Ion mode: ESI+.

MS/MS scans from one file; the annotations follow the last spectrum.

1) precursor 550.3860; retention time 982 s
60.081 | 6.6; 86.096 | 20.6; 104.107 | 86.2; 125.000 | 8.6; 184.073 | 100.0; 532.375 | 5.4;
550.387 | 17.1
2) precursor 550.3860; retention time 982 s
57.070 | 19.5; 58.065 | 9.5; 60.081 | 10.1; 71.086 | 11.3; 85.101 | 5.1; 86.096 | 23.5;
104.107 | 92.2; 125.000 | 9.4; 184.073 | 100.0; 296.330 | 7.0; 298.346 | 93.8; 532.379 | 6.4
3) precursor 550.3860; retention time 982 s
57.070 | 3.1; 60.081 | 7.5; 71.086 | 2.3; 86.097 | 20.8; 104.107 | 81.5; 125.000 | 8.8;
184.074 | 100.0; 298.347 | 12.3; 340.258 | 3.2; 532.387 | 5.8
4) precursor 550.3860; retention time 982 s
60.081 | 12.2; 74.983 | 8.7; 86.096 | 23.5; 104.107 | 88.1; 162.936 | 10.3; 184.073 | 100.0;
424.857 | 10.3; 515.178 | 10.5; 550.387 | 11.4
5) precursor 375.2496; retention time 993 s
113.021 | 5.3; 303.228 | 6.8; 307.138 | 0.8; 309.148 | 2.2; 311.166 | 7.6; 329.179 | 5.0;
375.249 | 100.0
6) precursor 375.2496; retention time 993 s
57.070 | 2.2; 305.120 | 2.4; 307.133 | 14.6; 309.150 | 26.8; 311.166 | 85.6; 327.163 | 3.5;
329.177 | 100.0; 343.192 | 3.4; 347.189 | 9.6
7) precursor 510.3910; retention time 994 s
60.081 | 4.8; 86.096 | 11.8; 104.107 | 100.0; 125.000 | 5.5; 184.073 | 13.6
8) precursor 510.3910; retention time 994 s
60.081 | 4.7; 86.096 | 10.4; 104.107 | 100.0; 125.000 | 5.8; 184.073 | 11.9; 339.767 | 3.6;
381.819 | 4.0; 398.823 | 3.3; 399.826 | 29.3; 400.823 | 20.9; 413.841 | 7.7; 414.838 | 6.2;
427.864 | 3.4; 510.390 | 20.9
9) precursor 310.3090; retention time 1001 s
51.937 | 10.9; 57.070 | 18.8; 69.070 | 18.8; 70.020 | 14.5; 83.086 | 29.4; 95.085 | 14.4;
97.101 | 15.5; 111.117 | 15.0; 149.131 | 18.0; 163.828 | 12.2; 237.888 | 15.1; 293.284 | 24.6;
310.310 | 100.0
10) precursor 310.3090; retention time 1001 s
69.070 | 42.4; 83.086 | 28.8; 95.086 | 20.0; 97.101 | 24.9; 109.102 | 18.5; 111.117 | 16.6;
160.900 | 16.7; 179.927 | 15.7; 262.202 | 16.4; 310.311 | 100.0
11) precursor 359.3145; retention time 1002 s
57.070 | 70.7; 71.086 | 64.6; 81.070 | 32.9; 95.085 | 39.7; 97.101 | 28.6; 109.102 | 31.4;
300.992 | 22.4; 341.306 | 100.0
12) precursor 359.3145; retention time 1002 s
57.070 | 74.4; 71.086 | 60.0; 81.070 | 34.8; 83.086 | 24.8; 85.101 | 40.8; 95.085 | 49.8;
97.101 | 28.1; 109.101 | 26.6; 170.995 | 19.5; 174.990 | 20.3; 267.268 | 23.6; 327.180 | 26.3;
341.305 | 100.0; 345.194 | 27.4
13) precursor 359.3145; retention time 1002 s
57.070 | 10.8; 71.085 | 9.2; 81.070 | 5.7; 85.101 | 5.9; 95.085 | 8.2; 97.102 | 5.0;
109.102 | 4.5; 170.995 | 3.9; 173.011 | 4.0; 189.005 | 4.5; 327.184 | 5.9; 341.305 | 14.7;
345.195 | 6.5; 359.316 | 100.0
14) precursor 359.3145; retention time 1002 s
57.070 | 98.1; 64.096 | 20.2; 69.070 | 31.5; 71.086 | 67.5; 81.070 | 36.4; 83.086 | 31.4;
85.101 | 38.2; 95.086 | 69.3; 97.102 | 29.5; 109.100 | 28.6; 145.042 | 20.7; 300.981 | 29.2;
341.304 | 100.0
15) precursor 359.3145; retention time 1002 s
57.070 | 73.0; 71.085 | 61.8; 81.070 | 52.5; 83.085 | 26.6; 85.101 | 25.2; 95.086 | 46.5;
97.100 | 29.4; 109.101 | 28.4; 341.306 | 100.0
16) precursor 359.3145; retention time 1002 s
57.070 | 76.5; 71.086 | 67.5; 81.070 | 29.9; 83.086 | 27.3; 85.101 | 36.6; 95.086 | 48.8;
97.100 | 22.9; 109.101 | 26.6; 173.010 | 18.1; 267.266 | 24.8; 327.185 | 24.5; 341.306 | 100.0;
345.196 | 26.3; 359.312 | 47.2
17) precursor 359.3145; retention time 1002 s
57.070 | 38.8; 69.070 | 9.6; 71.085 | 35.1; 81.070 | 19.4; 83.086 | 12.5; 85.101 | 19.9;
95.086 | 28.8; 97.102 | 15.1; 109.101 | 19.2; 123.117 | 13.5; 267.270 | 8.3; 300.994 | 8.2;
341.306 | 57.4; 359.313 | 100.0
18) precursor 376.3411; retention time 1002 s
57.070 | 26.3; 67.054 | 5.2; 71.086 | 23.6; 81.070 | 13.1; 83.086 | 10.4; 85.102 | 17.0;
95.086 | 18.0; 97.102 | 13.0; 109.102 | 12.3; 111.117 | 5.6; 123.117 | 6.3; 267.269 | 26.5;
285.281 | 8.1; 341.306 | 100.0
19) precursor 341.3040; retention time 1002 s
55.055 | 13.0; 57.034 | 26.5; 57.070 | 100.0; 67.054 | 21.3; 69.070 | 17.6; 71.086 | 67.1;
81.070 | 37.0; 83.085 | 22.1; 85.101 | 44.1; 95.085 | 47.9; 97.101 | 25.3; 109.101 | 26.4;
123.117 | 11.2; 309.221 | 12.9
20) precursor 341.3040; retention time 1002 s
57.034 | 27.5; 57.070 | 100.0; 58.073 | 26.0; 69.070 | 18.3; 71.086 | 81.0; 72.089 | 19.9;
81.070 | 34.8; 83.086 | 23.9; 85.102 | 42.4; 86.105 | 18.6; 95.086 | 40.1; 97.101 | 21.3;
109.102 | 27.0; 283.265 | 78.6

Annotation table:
1 (550.3860): Level 3: LPC 20:1 | C28H56NO7P | [M+H]+. Double-bond position and branching are not determined.
Annotated peaks: 550.387 = C28H57NO7P+ (precursor); 532.375 = C28H55NO6P+ loss of H2O; 184.073 = C5H15NO4P+; 125.000 = C2H6O4P+; 104.107 = C5H14NO+; 86.096 = C5H12N+; 60.081 = C3H10N+
2 (550.3860): LPC 20:1, C28H56NO7P, [M+H]+; lysophosphatidylcholine by its class-specific fragments.
Annotated peaks: 532.379 = C28H55NO6P+ loss of H2O; 298.346 = C20H44N+; 296.330 = C20H42N+; 184.073 = C5H15NO4P+; 125.000 = C2H6O4P+; 104.107 = C5H14NO+; 86.096 = C5H12N+; 85.101 = C6H13+; 71.086 = C5H11+; 60.081 = C3H10N+; 58.065 = C3H8N+; 57.070 = C4H9+
3 (550.3860): Fragments are those of a lysophosphatidylcholine. Mass fits LPC 20:1, C28H56NO7P, as [M+H]+. The chain is known only by its carbons and double bonds.
Annotated peaks: 298.347 = C20H44N+; 184.074 = C5H15NO4P+; 125.000 = C2H6O4P+; 104.107 = C5H14NO+; 86.097 = C5H12N+; 60.081 = C3H10N+
4 (550.3860): Fragments are those of a lysophosphatidylcholine. Mass fits LPC 20:1, C28H56NO7P, as [M+H]+. The chain is known only by its carbons and double bonds.
Annotated peaks: 550.387 = C28H57NO7P+ (precursor); 184.073 = C5H15NO4P+; 104.107 = C5H14NO+; 86.096 = C5H12N+; 60.081 = C3H10N+
5 (375.2496): Unassigned.
6 (375.2496): No confident match or formula.
7 (510.3910): Lipid LPC O-18:0 (C26H56NO6P, [M+H]+), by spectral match. Branching and the place of the chain on the backbone are not determined. Belongs to ether lysophosphatidylcholine.
Annotated peaks: 184.073 = C5H15NO4P+; 125.000 = C2H6O4P+; 104.107 = C5H14NO+; 86.096 = C5H12N+; 60.081 = C3H10N+
8 (510.3910): Likely formula C26H56NO6P ([M+H]+, ion C26H57NO6P+). Likely class: Glycerophospholipids.
Annotated peaks: 510.390 = C26H57NO6P+ (precursor); 184.073 = C5H15NO4P+; 125.000 = C2H6O4P+; 104.107 = C5H14NO+; 86.096 = C5H12N+; 60.081 = C3H10N+
9 (310.3090): The ion is C20H40NO+.
Annotated peaks: 310.310 = C20H40NO+ (precursor); 293.284 = C20H37O+ loss of NH3; 111.117 = C8H15+; 97.101 = C7H13+; 95.085 = C7H11+; 83.086 = C6H11+; 69.070 = C5H9+; 57.070 = C4H9+
10 (310.3090): The ion is C20H40NO+.
Annotated peaks: 310.311 = C20H40NO+ (precursor); 111.117 = C8H15+; 97.101 = C7H13+; 95.086 = C7H11+; 83.086 = C6H11+; 69.070 = C5H9+
11 (359.3145): C21H42O4, [M+H]+: MG 18:0 or an isomer (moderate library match). The spectrum gives chain length, not branching or attachment site. Class: monoacylglycerol.
Annotated peaks: 341.306 = C21H41O3+ loss of H2O; 109.102 = C8H13+; 97.101 = C7H13+; 95.085 = C7H11+; 81.070 = C6H9+; 71.086 = C5H11+; 57.070 = C4H9+
12 (359.3145): C21H42O4, [M+H]+: MG 18:0 or an isomer (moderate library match). The spectrum gives chain length, not branching or attachment site. Compound class: monoacylglycerol.
Annotated peaks: 341.305 = C21H41O3+ loss of H2O; 267.268 = C18H35O+ loss of C3H8O3; 109.101 = C8H13+; 97.101 = C7H13+; 95.085 = C7H11+; 85.101 = C6H13+; 83.086 = C6H11+; 81.070 = C6H9+; 71.086 = C5H11+; 57.070 = C4H9+
13 (359.3145): Tentative: MG 18:0 (C21H42O4, [M+H]+). Class: monoacylglycerol.
Annotated peaks: 359.316 = C21H43O4+ (precursor); 341.305 = C21H41O3+ loss of H2O; 109.102 = C8H13+; 97.102 = C7H13+; 95.085 = C7H11+; 85.101 = C6H13+; 81.070 = C6H9+; 71.085 = C5H11+; 57.070 = C4H9+
14 (359.3145): C21H42O4, [M+H]+: MG 18:0 or an isomer (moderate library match). Compound class: monoacylglycerol.
Annotated peaks: 341.304 = C21H41O3+ loss of H2O; 97.102 = C7H13+; 95.086 = C7H11+; 85.101 = C6H13+; 83.086 = C6H11+; 81.070 = C6H9+; 71.086 = C5H11+; 69.070 = C5H9+; 57.070 = C4H9+
15 (359.3145): C21H42O4, [M+H]+: MG 18:0 or an isomer (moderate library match). Compound class: monoacylglycerol.
Annotated peaks: 341.306 = C21H41O3+ loss of H2O; 109.101 = C8H13+; 95.086 = C7H11+; 85.101 = C6H13+; 83.085 = C6H11+; 81.070 = C6H9+; 71.085 = C5H11+; 57.070 = C4H9+
16 (359.3145): [M+H]+ of C21H42O4. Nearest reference: MG 18:0; the fit is partial. Belongs to monoacylglycerol.
Annotated peaks: 359.312 = C21H43O4+ (precursor); 341.306 = C21H41O3+ loss of H2O; 109.101 = C8H13+; 97.100 = C7H13+; 95.086 = C7H11+; 85.101 = C6H13+; 83.086 = C6H11+; 81.070 = C6H9+; 71.086 = C5H11+; 57.070 = C4H9+
17 (359.3145): C21H42O4, seen as [M+H]+: MG 18:0. Belongs to monoacylglycerol.
Annotated peaks: 359.313 = C21H43O4+ (precursor); 341.306 = C21H41O3+ loss of H2O; 123.117 = C9H15+; 109.101 = C8H13+; 97.102 = C7H13+; 95.086 = C7H11+; 85.101 = C6H13+; 83.086 = C6H11+; 81.070 = C6H9+; 71.085 = C5H11+; 69.070 = C5H9+; 57.070 = C4H9+
18 (376.3411): Level 3: C21H42O4 | [M+NH4]+ | MG 18:0 or isomer. (monoacylglycerol).
Annotated peaks: 341.306 = C21H41O3+ loss of H2O + NH3; 267.269 = C18H35O+; 123.117 = C9H15+; 111.117 = C8H15+; 109.102 = C8H13+; 97.102 = C7H13+; 95.086 = C7H11+; 85.102 = C6H13+; 83.086 = C6H11+; 81.070 = C6H9+; 71.086 = C5H11+
19 (341.3040): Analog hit: MG 12:0 | [M+H-H2O]+ | delta +84.0939 | +C6H12. Ion formula C21H41O3+. Reads as C6H12 more (longer chain). The link is tentative. Possibly an in-source product of 14.
Annotated peaks: 123.117 = C9H15+; 109.101 = C8H13+; 97.101 = C7H13+; 95.085 = C7H11+; 85.101 = C6H13+; 83.085 = C6H11+; 81.070 = C6H9+; 71.086 = C5H11+; 69.070 = C5H9+; 67.054 = C5H7+; 57.070 = C4H9+; 57.034 = C3H5O+; 55.055 = C4H7+
20 (341.3040): The ion is C21H41O3+. Likely class: Glycerolipids. Co-elutes with 14, which gives this ion as a fragment: possibly formed in the source.
Annotated peaks: 109.102 = C8H13+; 97.101 = C7H13+; 95.086 = C7H11+; 85.102 = C6H13+; 83.086 = C6H11+; 81.070 = C6H9+; 71.086 = C5H11+; 69.070 = C5H9+; 57.070 = C4H9+; 57.034 = C3H5O+
